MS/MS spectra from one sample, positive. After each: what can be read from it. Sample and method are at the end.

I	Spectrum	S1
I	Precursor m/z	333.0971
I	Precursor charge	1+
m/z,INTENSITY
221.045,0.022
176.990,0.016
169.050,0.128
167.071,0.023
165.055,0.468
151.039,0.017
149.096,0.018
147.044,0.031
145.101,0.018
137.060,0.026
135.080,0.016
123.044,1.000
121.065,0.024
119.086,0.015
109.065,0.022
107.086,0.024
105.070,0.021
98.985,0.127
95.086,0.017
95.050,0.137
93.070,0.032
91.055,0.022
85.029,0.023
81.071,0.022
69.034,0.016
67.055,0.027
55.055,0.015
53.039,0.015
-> Ion C17H17O7+, likely [M+H]+ of C17H16O7; structure open. Confidence 0.97. CE 27.5.
Peak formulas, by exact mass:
  169.050 C8H9O4+
  165.055 C9H9O3+
  123.044 C7H7O2+
  95.050 C6H7O+

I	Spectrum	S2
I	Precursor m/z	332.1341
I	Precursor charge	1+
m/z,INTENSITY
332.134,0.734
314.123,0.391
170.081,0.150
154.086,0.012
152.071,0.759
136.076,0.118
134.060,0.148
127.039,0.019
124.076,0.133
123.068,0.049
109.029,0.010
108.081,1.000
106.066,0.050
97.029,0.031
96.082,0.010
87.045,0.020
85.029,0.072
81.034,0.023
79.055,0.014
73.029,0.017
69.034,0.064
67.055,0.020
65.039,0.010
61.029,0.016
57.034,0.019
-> Ion formula C14H22NO8+; adduct and structure open. Likely class: Pyridines and derivatives. Confidence 1.00. CE 27.5.
Peak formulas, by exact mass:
  332.134 C14H22NO8+ precursor
  314.123 C14H20NO7+ (loss of H2O)
  170.081 C8H12NO3+
  152.071 C8H10NO2+
  136.076 C8H10NO+
  134.060 C8H8NO+
  124.076 C7H10NO+
  108.081 C7H10N+
  106.066 C7H8N+
  85.029 C4H5O2+
  69.034 C4H5O+

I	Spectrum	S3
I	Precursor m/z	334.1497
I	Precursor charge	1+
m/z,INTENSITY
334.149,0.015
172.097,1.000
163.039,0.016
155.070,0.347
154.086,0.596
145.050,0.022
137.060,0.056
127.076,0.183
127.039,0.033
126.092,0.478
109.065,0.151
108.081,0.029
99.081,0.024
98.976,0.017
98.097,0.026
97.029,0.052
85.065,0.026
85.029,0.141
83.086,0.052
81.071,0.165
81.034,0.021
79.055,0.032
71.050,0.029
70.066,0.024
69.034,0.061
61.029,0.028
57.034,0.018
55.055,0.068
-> Ion formula C14H24NO8+; adduct and structure open. Confidence 1.00. CE 27.5.
Peak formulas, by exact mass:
  334.149 C14H24NO8+ precursor
  172.097 C8H14NO3+
  155.070 C8H11O3+
  154.086 C8H12NO2+
  137.060 C8H9O2+
  127.076 C7H11O2+
  126.092 C7H12NO+
  109.065 C7H9O+
  97.029 C5H5O2+
  85.029 C4H5O2+
  83.086 C6H11+
  81.071 C6H9+
  69.034 C4H5O+
  55.055 C4H7+

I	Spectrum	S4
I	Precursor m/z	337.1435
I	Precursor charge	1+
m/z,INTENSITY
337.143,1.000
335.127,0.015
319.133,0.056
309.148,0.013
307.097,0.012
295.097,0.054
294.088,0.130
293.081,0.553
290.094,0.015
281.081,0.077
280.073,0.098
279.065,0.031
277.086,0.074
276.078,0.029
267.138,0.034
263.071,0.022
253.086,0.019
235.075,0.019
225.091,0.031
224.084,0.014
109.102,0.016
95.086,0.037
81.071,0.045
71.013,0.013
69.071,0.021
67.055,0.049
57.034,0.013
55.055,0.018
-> Ion formula C21H21O4+; adduct and structure open. Confidence 0.97. CE 27.5.
Peak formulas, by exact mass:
  337.143 C21H21O4+ precursor
  319.133 C21H19O3+ (loss of H2O)
  295.097 C18H15O4+ (loss of C3H6)
  294.088 C18H14O4+•
  293.081 C18H13O4+ (loss of C3H8)
  281.081 C17H13O4+ (loss of C4H8)
  280.073 C17H12O4+•
  279.065 C17H11O4+ (loss of C4H10)
  277.086 C18H13O3+ (loss of C3H8O)
  267.138 C18H19O2+ (loss of C3H2O2)
  225.091 C15H13O2+
  95.086 C7H11+
  81.071 C6H9+
  67.055 C5H7+

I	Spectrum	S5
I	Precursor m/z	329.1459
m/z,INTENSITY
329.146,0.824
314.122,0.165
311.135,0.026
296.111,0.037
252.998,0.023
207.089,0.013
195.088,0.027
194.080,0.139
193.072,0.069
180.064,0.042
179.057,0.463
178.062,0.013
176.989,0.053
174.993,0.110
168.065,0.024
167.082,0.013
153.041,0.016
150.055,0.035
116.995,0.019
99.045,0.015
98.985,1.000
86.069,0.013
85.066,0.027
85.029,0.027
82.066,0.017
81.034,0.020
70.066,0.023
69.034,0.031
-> No annotation. CE 27.5.

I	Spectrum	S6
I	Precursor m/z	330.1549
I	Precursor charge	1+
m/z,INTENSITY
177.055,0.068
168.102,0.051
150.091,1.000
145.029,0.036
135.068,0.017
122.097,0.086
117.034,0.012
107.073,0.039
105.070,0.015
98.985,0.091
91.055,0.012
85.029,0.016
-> Ion C15H24NO7+, likely [M+H]+ of C15H23NO7; structure open. Confidence 0.97. CE 27.5.
Peak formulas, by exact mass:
  177.055 C10H9O3+
  168.102 C9H14NO2+
  150.091 C9H12NO+
  122.097 C8H12N+

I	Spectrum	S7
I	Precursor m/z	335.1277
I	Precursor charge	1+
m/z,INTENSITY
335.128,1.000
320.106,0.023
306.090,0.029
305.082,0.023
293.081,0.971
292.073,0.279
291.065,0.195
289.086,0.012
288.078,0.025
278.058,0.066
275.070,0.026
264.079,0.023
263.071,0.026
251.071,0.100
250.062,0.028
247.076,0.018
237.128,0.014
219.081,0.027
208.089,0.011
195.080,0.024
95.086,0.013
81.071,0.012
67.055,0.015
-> Ion formula C21H19O4+; adduct and structure open. Confidence 1.00. CE 27.5.
Peak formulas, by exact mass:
  335.128 C21H19O4+ precursor
  293.081 C18H13O4+ (loss of C3H6)
  292.073 C18H12O4+•
  291.065 C18H11O4+ (loss of C3H8)
  251.071 C16H11O3+ (loss of C5H8O)

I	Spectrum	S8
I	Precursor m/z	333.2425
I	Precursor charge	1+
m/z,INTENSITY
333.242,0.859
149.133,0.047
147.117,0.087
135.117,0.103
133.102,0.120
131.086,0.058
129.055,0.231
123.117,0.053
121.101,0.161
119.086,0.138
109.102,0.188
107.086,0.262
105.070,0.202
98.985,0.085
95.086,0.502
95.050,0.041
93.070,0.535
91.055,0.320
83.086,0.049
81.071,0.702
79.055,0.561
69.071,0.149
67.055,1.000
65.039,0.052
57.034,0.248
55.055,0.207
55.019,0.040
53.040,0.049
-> Ion formula C21H33O3+; adduct and structure open. Confidence 1.00. CE 27.5.
Peak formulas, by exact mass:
  333.242 C21H33O3+ precursor
  149.133 C11H17+
  147.117 C11H15+
  135.117 C10H15+
  133.102 C10H13+
  131.086 C10H11+
  129.055 C6H9O3+
  123.117 C9H15+
  121.101 C9H13+
  119.086 C9H11+
  109.102 C8H13+
  107.086 C8H11+
  105.070 C8H9+
  95.086 C7H11+
  95.050 C6H7O+
  93.070 C7H9+
  91.055 C7H7+
  83.086 C6H11+
  81.071 C6H9+
  79.055 C6H7+
  69.071 C5H9+
  67.055 C5H7+
  65.039 C5H5+
  57.034 C3H5O+
  55.055 C4H7+
  55.019 C3H3O+
  53.040 C4H5+

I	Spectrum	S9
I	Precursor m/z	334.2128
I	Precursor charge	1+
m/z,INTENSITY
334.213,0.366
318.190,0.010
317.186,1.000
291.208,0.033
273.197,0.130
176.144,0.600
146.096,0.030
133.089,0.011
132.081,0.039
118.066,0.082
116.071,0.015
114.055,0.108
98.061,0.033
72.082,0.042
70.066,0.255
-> Tentative composition C18H28N3O3+. Confidence 0.79. CE 27.5.
Peak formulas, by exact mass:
  334.213 C18H28N3O3+ precursor
  317.186 C18H25N2O3+ (loss of NH3)
  273.197 C17H25N2O+ (loss of CH3NO2)
  176.144 C12H18N+
  118.066 C8H8N+
  114.055 C5H8NO2+
  72.082 C4H10N+
  70.066 C4H8N+

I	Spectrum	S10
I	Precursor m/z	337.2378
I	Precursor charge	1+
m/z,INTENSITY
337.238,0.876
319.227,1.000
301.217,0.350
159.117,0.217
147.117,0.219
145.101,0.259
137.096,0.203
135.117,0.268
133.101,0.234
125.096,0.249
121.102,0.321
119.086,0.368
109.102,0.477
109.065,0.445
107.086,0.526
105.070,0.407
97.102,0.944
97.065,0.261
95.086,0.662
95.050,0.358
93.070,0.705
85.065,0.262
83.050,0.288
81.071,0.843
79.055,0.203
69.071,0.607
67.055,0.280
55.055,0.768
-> Ion formula C20H33O4+; adduct and structure open. Confidence 1.00. CE 27.5.
Peak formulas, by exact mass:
  337.238 C20H33O4+ precursor
  319.227 C20H31O3+ (loss of H2O)
  301.217 C20H29O2+ (loss of 2 H2O)
  159.117 C12H15+
  147.117 C11H15+
  145.101 C11H13+
  137.096 C9H13O+
  135.117 C10H15+
  133.101 C10H13+
  125.096 C8H13O+
  121.102 C9H13+
  119.086 C9H11+
  109.102 C8H13+
  109.065 C7H9O+
  107.086 C8H11+
  105.070 C8H9+
  97.102 C7H13+
  97.065 C6H9O+
  95.086 C7H11+
  95.050 C6H7O+
  93.070 C7H9+
  85.065 C5H9O+
  83.050 C5H7O+
  81.071 C6H9+
  79.055 C6H7+
  69.071 C5H9+
  67.055 C5H7+
  55.055 C4H7+

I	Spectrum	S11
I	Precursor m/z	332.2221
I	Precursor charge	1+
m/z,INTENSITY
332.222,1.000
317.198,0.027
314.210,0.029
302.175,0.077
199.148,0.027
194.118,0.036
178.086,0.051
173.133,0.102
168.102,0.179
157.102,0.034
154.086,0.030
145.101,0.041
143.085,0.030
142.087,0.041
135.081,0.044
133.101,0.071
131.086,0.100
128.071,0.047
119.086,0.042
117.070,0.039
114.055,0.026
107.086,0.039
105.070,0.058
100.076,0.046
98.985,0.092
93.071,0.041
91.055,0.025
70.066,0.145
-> Ion formula C20H30NO3+; adduct and structure open. Confidence 0.99. CE 27.5.
Peak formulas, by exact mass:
  332.222 C20H30NO3+ precursor
  317.198 C19H27NO3+•
  302.175 C18H24NO3+ (loss of C2H6)
  199.148 C15H19+
  194.118 C11H16NO2+
  178.086 C10H12NO2+
  173.133 C13H17+
  168.102 C9H14NO2+
  157.102 C12H13+
  154.086 C8H12NO2+
  145.101 C11H13+
  143.085 C11H11+
  142.087 C7H12NO2+
  135.081 C9H11O+
  133.101 C10H13+
  131.086 C10H11+
  128.071 C6H10NO2+
  119.086 C9H11+
  117.070 C9H9+
  114.055 C5H8NO2+
  107.086 C8H11+
  105.070 C8H9+
  100.076 C5H10NO+
  93.071 C7H9+
  91.055 C7H7+
  70.066 C4H8N+

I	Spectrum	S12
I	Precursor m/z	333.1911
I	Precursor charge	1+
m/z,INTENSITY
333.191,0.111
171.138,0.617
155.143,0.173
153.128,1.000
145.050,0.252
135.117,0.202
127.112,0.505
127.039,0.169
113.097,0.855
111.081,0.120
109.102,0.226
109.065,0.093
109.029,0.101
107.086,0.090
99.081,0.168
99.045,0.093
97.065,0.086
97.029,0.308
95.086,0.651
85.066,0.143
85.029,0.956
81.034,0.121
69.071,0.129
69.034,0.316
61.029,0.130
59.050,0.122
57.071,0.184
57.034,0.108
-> Ion formula C16H29O7+; adduct and structure open. Confidence 1.00. CE 27.5.
Peak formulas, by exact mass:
  333.191 C16H29O7+ precursor
  171.138 C10H19O2+
  155.143 C10H19O+
  153.128 C10H17O+
  145.050 C6H9O4+
  135.117 C10H15+
  127.112 C8H15O+
  127.039 C6H7O3+
  113.097 C7H13O+
  111.081 C7H11O+
  109.102 C8H13+
  109.065 C7H9O+
  109.029 C6H5O2+
  107.086 C8H11+
  99.081 C6H11O+
  99.045 C5H7O2+
  97.065 C6H9O+
  97.029 C5H5O2+
  95.086 C7H11+
  85.066 C5H9O+
  85.029 C4H5O2+
  81.034 C5H5O+
  69.071 C5H9+
  69.034 C4H5O+
  61.029 C2H5O2+
  59.050 C3H7O+
  57.071 C4H9+
  57.034 C3H5O+

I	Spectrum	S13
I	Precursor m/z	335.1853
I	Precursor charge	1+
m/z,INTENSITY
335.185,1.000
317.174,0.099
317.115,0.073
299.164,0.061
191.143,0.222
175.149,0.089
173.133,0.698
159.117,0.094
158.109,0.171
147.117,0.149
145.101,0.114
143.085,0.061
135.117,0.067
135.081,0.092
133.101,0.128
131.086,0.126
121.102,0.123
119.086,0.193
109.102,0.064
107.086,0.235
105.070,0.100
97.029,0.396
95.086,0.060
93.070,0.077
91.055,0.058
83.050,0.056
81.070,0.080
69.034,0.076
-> Ion formula C19H27O5+; adduct and structure open. Confidence 1.00. CE 27.5.
Peak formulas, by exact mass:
  335.185 C19H27O5+ precursor
  299.164 C19H23O3+ (loss of 2 H2O)
  191.143 C13H19O+
  175.149 C13H19+
  173.133 C13H17+
  159.117 C12H15+
  158.109 C12H14+•
  147.117 C11H15+
  145.101 C11H13+
  143.085 C11H11+
  135.117 C10H15+
  135.081 C9H11O+
  133.101 C10H13+
  131.086 C10H11+
  121.102 C9H13+
  119.086 C9H11+
  109.102 C8H13+
  107.086 C8H11+
  105.070 C8H9+
  97.029 C5H5O2+
  95.086 C7H11+
  93.070 C7H9+
  91.055 C7H7+
  83.050 C5H7O+
  81.070 C6H9+
  69.034 C4H5O+

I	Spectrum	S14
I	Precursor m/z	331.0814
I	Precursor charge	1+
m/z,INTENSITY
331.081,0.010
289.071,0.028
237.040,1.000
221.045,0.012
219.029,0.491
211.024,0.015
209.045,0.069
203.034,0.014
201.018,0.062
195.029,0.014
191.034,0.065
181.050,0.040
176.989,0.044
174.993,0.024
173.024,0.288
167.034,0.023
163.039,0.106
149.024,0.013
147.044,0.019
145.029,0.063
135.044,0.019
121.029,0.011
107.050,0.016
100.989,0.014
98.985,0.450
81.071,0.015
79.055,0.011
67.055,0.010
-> Ion formula C17H15O7+; adduct and structure open. Confidence 0.96. CE 27.5.
Peak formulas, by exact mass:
  331.081 C17H15O7+ precursor
  237.040 C11H9O6+ (loss of C6H6O)
  219.029 C11H7O5+
  209.045 C10H9O5+
  191.034 C10H7O4+
  181.050 C9H9O4+
  163.039 C9H7O3+
  145.029 C9H5O2+

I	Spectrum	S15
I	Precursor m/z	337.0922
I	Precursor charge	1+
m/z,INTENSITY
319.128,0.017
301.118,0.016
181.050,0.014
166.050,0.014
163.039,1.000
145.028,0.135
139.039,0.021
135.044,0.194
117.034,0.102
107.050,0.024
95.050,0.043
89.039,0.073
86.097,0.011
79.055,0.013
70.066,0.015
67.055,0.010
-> Ion C16H17O8+, likely [M+H]+ of C16H16O8; structure open. Confidence 0.80. CE 27.5.
Possible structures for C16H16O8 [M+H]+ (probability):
  Dactylifric acid, O=C(C=Cc1ccc(O)c(O)c1)OC1C=C(C(=O)O)CC(O)C1O (0.14)
  3-Caffeoylquinic acid lactone, O=C(C=Cc1ccc(O)c(O)c1)OC1CC2(O)CC(OC2=O)C1O (0.09)
  4-o-caffeoylshikimic acid, O=C(C=Cc1ccc(O)c(O)c1)OC1C(O)C=C(C(=O)O)CC1O (0.07)
  O=C(C=Cc1ccc(O)c(O)c1)OC12CC(O)C(O)C(C1)OC2=O (0.05)
  none of these (0.65)
Peak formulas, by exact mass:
  163.039 C9H7O3+
  145.028 C9H5O2+
  135.044 C8H7O2+
  117.034 C8H5O+
  95.050 C6H7O+
  89.039 C7H5+

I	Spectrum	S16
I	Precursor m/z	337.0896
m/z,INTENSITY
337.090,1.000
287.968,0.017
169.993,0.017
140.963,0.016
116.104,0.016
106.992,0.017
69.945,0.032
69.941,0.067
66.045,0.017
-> Unassigned. CE 27.5.

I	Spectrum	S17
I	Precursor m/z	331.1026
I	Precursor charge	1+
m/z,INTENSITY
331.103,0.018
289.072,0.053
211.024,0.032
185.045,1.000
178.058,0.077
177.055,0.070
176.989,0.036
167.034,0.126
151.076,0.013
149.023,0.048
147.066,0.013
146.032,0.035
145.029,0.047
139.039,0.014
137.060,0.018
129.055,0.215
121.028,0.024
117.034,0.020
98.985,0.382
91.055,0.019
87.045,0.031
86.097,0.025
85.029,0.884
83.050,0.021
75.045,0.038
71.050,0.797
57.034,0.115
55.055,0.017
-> Ion C14H19O9+, likely [M+H]+ of C14H18O9; structure open. Confidence 0.96. CE 27.5.
Peak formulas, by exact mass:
  331.103 C14H19O9+ precursor
  185.045 C8H9O5+
  177.055 C10H9O3+
  167.034 C8H7O4+
  149.023 C8H5O3+
  145.029 C9H5O2+
  129.055 C6H9O3+
  85.029 C4H5O2+
  71.050 C4H7O+
  57.034 C3H5O+

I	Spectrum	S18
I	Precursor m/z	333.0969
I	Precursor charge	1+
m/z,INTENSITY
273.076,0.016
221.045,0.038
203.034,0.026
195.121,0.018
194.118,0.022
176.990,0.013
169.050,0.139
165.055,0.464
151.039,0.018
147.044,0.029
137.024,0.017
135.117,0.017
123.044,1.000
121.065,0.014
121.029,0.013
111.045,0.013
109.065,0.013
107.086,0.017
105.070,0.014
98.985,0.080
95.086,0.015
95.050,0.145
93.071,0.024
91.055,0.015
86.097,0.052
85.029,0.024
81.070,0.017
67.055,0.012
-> Ion C17H17O7+, likely [M+H]+ of C17H16O7; structure open. Confidence 0.97. CE 27.5.
Peak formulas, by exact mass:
  169.050 C8H9O4+
  165.055 C9H9O3+
  123.044 C7H7O2+
  95.050 C6H7O+

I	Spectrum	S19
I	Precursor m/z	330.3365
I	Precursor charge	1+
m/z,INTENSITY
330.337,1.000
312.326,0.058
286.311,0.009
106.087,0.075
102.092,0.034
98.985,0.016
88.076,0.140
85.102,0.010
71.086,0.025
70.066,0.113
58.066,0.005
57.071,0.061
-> Ion formula C20H44NO2+; adduct and structure open. Confidence 1.00. CE 27.5.
Peak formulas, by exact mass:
  330.337 C20H44NO2+ precursor
  312.326 C20H42NO+ (loss of H2O)
  286.311 C18H40NO+ (loss of C2H4O)
  85.102 C6H13+
  71.086 C5H11+
  57.071 C4H9+

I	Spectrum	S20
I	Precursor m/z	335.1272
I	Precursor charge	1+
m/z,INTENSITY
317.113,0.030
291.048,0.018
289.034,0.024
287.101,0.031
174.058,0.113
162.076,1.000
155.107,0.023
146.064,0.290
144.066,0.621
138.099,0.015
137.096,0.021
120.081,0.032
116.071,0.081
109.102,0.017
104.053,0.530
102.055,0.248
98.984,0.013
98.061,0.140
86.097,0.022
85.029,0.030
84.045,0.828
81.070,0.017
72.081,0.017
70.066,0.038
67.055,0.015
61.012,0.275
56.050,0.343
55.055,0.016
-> Ion C13H23N2O6S+, likely [M+H]+ of C13H22N2O6S; structure open. Likely class: Carboxylic acids and derivatives. Confidence 0.94. CE 27.5.
Possible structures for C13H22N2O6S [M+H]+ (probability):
  COC(=O)C(CCC(=O)O)NC(=O)C(CCSC)NC(C)=O (in silico) (0.20)
  none of these (0.80)
Peak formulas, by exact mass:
  174.058 C7H12NO2S+
  162.076 C6H12NO4+
  146.064 C6H12NOS+
  144.066 C6H10NO3+
  116.071 C5H10NO2+
  104.053 C4H10NS+
  102.055 C4H8NO2+
  98.061 C5H8NO+
  84.045 C4H6NO+
  61.012 C2H5S+
  56.050 C3H6N+

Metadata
Study organism: Pleuropterus multiflorus
Mass spectrometer: Q Exactive
Dataset: Reference metabolome of Pleuropterus multiflorus, several tissues, redundant spectra removed
